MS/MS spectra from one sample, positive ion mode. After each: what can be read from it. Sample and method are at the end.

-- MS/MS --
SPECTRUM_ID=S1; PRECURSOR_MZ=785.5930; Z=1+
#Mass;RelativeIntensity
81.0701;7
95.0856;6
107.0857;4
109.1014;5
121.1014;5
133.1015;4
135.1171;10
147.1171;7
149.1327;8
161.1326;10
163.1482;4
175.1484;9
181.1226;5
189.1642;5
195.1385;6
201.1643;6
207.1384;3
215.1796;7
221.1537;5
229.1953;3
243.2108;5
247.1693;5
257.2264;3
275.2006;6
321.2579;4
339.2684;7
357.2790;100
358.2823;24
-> Composition C48H81O8+; not identified further. RT 4.9 min.
Chance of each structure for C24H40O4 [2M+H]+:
Deoxycholic acid, CC(CCC(=O)O)C1CCC2C3CCC4CC(O)CCC4(C)C3CC(O)C12C: 0.30
ChenoDeoxyCholic acid, CC(CCC(=O)O)C1CCC2C3C(O)CC4CC(O)CCC4(C)C3CCC12C: 0.13
Hyodeoxycholic acid, CC(CCC(=O)O)C1CCC2C3CC(O)C4CC(O)CCC4(C)C3CCC12C: 0.05
CC(CCC(=O)O)C1CCC2C3CCC4CC(O)CCC4(C)C3C(O)CC12C: 0.04
1beta,3alpha-Dihydroxy-5beta-cholan-24-oic Acid, CC(CCC(=O)O)C1CCC2C3CCC4CC(O)CC(O)C4(C)C3CCC12C: 0.03
other: 0.45
Peaks:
m/z 357.2790 C24H37O2+
m/z 339.2684 C24H35O+
m/z 275.2006 C18H27O2+
m/z 247.1693 C16H23O2+
m/z 243.2108 C18H27+
m/z 221.1537 C14H21O2+
m/z 215.1796 C16H23+
m/z 201.1643 C15H21+
m/z 195.1385 C12H19O2+
m/z 189.1642 C14H21+
m/z 181.1226 C11H17O2+
m/z 175.1484 C13H19+
m/z 163.1482 C12H19+
m/z 161.1326 C12H17+
m/z 149.1327 C11H17+
m/z 147.1171 C11H15+
m/z 135.1171 C10H15+
m/z 121.1014 C9H13+
m/z 109.1014 C8H13+
m/z 107.0857 C8H11+
m/z 95.0856 C7H11+
m/z 81.0701 C6H9+

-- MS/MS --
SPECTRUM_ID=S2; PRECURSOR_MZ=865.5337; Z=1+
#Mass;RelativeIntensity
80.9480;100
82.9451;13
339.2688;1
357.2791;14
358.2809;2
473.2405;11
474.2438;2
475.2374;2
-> Unassigned. RT 4.9 min.

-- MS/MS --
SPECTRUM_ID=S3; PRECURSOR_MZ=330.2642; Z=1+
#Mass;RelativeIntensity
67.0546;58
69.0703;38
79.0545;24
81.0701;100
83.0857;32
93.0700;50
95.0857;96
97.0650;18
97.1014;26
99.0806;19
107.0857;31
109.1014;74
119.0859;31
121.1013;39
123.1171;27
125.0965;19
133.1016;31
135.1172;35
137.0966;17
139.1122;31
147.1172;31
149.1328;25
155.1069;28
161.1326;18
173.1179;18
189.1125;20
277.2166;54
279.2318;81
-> Likely formula C18H32O4 ([M+NH4]+, ion C18H36NO4+). Likely class: Fatty Acyls. RT 4.9 min.
Peaks:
m/z 277.2166 C18H29O2+
m/z 189.1125 C9H17O4+
m/z 173.1179 C9H17O3+
m/z 161.1326 C12H17+
m/z 155.1069 C9H15O2+
m/z 149.1328 C11H17+
m/z 147.1172 C11H15+
m/z 139.1122 C9H15O+
m/z 137.0966 C9H13O+
m/z 135.1172 C10H15+
m/z 133.1016 C10H13+
m/z 125.0965 C8H13O+
m/z 123.1171 C9H15+
m/z 121.1013 C9H13+
m/z 119.0859 C9H11+
m/z 109.1014 C8H13+
m/z 107.0857 C8H11+
m/z 99.0806 C6H11O+
m/z 97.1014 C7H13+
m/z 97.0650 C6H9O+
m/z 95.0857 C7H11+
m/z 93.0700 C7H9+
m/z 83.0857 C6H11+
m/z 81.0701 C6H9+
m/z 79.0545 C6H7+
m/z 69.0703 C5H9+
m/z 67.0546 C5H7+

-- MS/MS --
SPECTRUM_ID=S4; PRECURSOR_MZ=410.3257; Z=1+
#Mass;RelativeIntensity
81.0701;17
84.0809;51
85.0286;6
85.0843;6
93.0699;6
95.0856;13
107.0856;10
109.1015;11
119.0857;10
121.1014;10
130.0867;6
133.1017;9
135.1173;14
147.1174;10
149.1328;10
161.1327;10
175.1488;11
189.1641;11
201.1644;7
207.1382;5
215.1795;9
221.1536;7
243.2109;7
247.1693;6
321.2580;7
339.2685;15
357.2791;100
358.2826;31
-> Composition C24H44NO4+; not identified further. RT 4.9 min.
Peaks:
m/z 357.2791 C24H37O2+
m/z 339.2685 C24H35O+
m/z 321.2580 C24H33+
m/z 221.1536 C14H21O2+
m/z 215.1795 C16H23+
m/z 207.1382 C13H19O2+
m/z 201.1644 C15H21+
m/z 189.1641 C14H21+
m/z 175.1488 C13H19+
m/z 161.1327 C12H17+
m/z 149.1328 C11H17+
m/z 147.1174 C11H15+
m/z 135.1173 C10H15+
m/z 133.1017 C10H13+
m/z 121.1014 C9H13+
m/z 119.0857 C9H11+
m/z 109.1015 C8H13+
m/z 107.0856 C8H11+
m/z 95.0856 C7H11+
m/z 93.0699 C7H9+
m/z 85.0286 C4H5O2+
m/z 81.0701 C6H9+

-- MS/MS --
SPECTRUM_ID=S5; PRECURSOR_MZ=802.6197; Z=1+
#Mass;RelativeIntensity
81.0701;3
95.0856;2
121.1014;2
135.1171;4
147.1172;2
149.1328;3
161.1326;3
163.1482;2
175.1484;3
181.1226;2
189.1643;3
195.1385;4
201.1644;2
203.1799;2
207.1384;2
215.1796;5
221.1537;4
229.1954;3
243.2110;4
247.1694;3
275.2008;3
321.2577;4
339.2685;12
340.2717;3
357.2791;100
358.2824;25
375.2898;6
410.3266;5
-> Composition C48H84NO8+; not identified further. This ion alone may not settle the call. RT 4.9 min.
Peaks:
m/z 410.3266 C24H44NO4+
m/z 375.2898 C24H39O3+
m/z 357.2791 C24H37O2+
m/z 339.2685 C24H35O+
m/z 243.2110 C18H27+
m/z 215.1796 C16H23+

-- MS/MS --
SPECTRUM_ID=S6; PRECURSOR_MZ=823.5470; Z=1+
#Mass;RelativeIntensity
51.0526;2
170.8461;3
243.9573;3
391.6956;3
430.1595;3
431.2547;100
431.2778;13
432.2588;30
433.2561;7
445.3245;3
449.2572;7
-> No annotation. RT 4.9 min.

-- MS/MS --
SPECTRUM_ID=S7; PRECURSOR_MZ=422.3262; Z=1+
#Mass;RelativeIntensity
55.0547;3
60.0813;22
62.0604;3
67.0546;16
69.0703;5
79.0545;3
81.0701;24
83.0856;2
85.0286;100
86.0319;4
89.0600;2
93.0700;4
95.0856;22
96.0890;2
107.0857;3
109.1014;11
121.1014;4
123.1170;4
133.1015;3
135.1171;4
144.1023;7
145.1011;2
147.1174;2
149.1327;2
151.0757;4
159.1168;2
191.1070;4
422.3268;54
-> Composition C25H44NO4+; not identified further. RT 5.0 min.
Peaks:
m/z 422.3268 C25H44NO4+ precursor
m/z 144.1023 C7H14NO2+
m/z 123.1170 C9H15+
m/z 109.1014 C8H13+
m/z 95.0856 C7H11+
m/z 85.0286 C4H5O2+
m/z 81.0701 C6H9+
m/z 69.0703 C5H9+
m/z 67.0546 C5H7+
m/z 60.0813 C3H10N+

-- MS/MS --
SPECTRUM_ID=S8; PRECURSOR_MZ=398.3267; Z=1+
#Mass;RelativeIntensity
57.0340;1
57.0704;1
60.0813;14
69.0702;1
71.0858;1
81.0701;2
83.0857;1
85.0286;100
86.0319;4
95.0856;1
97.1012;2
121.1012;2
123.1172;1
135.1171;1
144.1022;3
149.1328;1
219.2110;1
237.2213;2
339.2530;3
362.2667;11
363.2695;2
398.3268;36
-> Level 3: CAR 16:1 | C23H43NO4 | [M+H]+. RT 5.0 min.
Peaks:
m/z 398.3268 C23H44NO4+ precursor
m/z 85.0286 C4H5O2+
m/z 60.0813 C3H10N+

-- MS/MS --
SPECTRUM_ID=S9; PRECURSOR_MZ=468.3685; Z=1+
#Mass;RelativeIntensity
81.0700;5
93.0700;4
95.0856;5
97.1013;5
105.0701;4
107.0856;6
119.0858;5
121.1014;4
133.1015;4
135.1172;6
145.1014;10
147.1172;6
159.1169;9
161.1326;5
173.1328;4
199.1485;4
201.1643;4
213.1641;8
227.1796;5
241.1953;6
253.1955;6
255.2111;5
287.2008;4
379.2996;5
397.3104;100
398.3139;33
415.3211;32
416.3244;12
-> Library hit: trihydroxycholestanoic acid; C27H46O5; [M+NH4]+; CC(CCCC(C)C1CCC2C3C(O)CC4CC(O)CCC4(C)C3CC(O)C12C)C(=O)O. RT 5.1 min.
Peaks:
m/z 415.3211 C27H43O3+
m/z 397.3104 C27H41O2+
m/z 379.2996 C27H39O+
m/z 255.2111 C19H27+
m/z 253.1955 C19H25+
m/z 241.1953 C18H25+
m/z 227.1796 C17H23+
m/z 213.1641 C16H21+
m/z 201.1643 C15H21+
m/z 199.1485 C15H19+
m/z 173.1328 C13H17+
m/z 161.1326 C12H17+
m/z 159.1169 C12H15+
m/z 147.1172 C11H15+
m/z 145.1014 C11H13+
m/z 135.1172 C10H15+
m/z 133.1015 C10H13+
m/z 121.1014 C9H13+
m/z 119.0858 C9H11+
m/z 107.0856 C8H11+
m/z 105.0701 C8H9+
m/z 97.1013 C7H13+
m/z 95.0856 C7H11+
m/z 93.0700 C7H9+
m/z 81.0700 C6H9+

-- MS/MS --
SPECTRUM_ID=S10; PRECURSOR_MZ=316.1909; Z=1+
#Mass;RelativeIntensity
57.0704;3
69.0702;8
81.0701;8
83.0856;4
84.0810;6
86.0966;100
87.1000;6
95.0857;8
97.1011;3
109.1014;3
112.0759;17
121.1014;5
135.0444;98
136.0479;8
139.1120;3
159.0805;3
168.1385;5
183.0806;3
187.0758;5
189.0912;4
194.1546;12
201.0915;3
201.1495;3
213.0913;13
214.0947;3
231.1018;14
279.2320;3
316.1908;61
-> Level 3: C19H25NO3 | [M+H]+ | piperettine or isomer | O=C(CCCCC=Cc1ccc2c(c1)OCO2)N1CCCCC1. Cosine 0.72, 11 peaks. RT 5.1 min.
Peaks:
m/z 316.1908 C19H26NO3+ precursor
m/z 231.1018 C14H15O3+
m/z 213.0913 C14H13O2+
m/z 194.1546 C12H20NO+
m/z 189.0912 C12H13O2+
m/z 187.0758 C12H11O2+
m/z 135.0444 C8H7O2+
m/z 112.0759 C6H10NO+
m/z 86.0966 C5H12N+
m/z 84.0810 C5H10N+
m/z 81.0701 C6H9+

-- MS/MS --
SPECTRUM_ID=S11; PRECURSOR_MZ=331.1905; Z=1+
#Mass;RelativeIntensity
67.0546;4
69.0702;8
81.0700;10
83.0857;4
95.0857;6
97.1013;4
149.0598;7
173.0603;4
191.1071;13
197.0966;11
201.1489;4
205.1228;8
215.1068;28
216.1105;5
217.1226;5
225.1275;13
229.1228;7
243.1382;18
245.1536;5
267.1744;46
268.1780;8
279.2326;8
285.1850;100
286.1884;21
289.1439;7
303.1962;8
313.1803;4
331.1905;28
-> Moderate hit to carnosol, CC(C)c1cc2c(c(O)c1O)C13CCCC(C)(C)C1CC2OC3=O; C20H26O4 as [M+H]+. The formula is firmer than the structure. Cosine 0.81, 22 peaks. RT 5.1 min.
Peaks:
m/z 331.1905 C20H27O4+ precursor
m/z 313.1803 C20H25O3+
m/z 303.1962 C19H27O3+
m/z 289.1439 C17H21O4+
m/z 285.1850 C19H25O2+
m/z 267.1744 C19H23O+
m/z 245.1536 C16H21O2+
m/z 243.1382 C16H19O2+
m/z 229.1228 C15H17O2+
m/z 225.1275 C16H17O+
m/z 217.1226 C14H17O2+
m/z 215.1068 C14H15O2+
m/z 205.1228 C13H17O2+
m/z 197.0966 C14H13O+
m/z 191.1071 C12H15O2+
m/z 173.0603 C11H9O2+

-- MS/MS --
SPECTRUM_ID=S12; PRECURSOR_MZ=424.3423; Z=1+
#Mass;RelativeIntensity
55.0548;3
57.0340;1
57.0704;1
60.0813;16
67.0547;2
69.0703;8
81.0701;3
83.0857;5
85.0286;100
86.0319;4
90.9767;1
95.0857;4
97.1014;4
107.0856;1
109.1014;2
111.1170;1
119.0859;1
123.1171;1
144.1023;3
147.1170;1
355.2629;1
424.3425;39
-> Composition C25H46NO4+; not identified further. RT 5.2 min.
Peaks:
m/z 424.3425 C25H46NO4+ precursor
m/z 85.0286 C4H5O2+
m/z 83.0857 C6H11+
m/z 69.0703 C5H9+
m/z 60.0813 C3H10N+

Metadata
Organism or sample type: Homo sapiens
MS platform: Q Exactive
Preparation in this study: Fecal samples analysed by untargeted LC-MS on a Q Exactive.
Clinical group: inflammatory bowel disease
Material: feces
Dataset: IBD Stool Samples Metabolomics
